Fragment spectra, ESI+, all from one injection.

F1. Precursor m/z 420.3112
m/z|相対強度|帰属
79.0546|11|C6H7+
81.0702|19|C6H9+
85.0287|100|C4H5O2+
91.0543|7|C7H7+
93.0700|17|C7H9+
95.0857|18|C7H11+
105.0700|6|C8H9+
107.0857|12|C8H11+
109.1013|8|C8H13+
119.0857|7|C9H11+
121.1013|13|C9H13+
133.1013|8|C10H13+
135.1170|8|C10H15+
144.1020|7|C7H14NO2+
145.1014|5|
147.1172|5|C11H15+
161.1331|4|C12H17+
420.3116|86|precursor
Best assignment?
Ion formula C25H42NO4+; adduct and structure open. Estimated probability 1.00. Eluted at 567 s.

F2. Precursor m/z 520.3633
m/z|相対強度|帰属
79.0545|25|C6H7+
81.0702|31|C6H9+
91.0543|27|C7H7+
93.0701|41|C7H9+
95.0857|27|C7H11+
104.1071|56|C5H14NO+
105.0701|32|C8H9+
107.0857|41|C8H11+
119.0857|33|C9H11+
121.1014|67|C9H13+
131.0857|34|C10H11+
133.1013|42|C10H13+
135.1170|56|C10H15+
147.1169|43|C11H15+
171.1171|26|C13H15+
184.0735|100|C9H12O4+•
213.1641|46|C16H21+
236.1496|34|C10H22NO5+
What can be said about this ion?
Level 4: C30H50NO6+. Eluted at 588 s.

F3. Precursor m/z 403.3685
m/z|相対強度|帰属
81.0701|31|C6H9+
95.0856|9|C7H11+
114.0915|100|C6H12NO+
121.1013|4|C9H13+
131.1181|94|C6H15N2O+
143.1181|5|C7H15N2O+
199.1806|44|C11H23N2O+
403.3688|76|precursor
Best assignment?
C26H47N2O+; most likely C26H46N2O as [M+H]+. No structure assigned. Likely class: Prenol lipids. Estimated probability 0.99. Eluted at 558 s.
Ranked candidates for C26H46N2O [M+H]+: CC(=O)NCCCCN(CC=C(C)C)CC=C(C)CCC=C(C)CCC=C(C)C (in silico) (0.16); not listed (0.84)

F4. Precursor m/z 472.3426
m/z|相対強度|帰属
79.0546|28|C6H7+
81.0701|35|C6H9+
85.0286|100|C4H5O2+
91.0544|29|C7H7+
93.0700|37|C7H9+
95.0857|28|C7H11+
105.0700|23|C8H9+
107.0857|27|C8H11+
109.1014|19|C8H13+
119.0857|28|C9H11+
121.1013|20|C9H13+
131.0856|16|C10H11+
133.1015|23|C10H13+
135.1169|12|C10H15+
144.1022|22|C7H14NO2+
145.1014|18|
147.1171|14|C11H15+
236.1494|16|
What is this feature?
Ion formula C29H46NO4+; adduct and structure open. Likely class: Fatty Acyls. Estimated probability 1.00. Eluted at 589 s.

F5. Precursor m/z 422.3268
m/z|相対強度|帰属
81.0702|36|C6H9+
85.0286|100|C4H5O2+
93.0700|19|C7H9+
95.0493|15|C6H7O+
95.0857|39|C7H11+
105.0700|17|C8H9+
107.0857|29|C8H11+
109.0650|14|C7H9O+
109.1013|23|C8H13+
119.0859|21|C9H11+
121.1014|20|C9H13+
123.0804|12|C8H11O+
131.0858|12|C10H11+
133.1012|19|C10H13+
145.1012|16|
159.1169|14|C12H15+
387.2167|17|
422.3281|85|precursor
Identity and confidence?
Ion formula C25H44NO4+; adduct and structure open. Likely class: Fatty Acyls. Estimated probability 0.97. Eluted at 580 s.

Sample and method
Source given for the study: Ocean Environmental Samples
Acquired on: Q Exactive
This injection: method: Q Exactive
Title: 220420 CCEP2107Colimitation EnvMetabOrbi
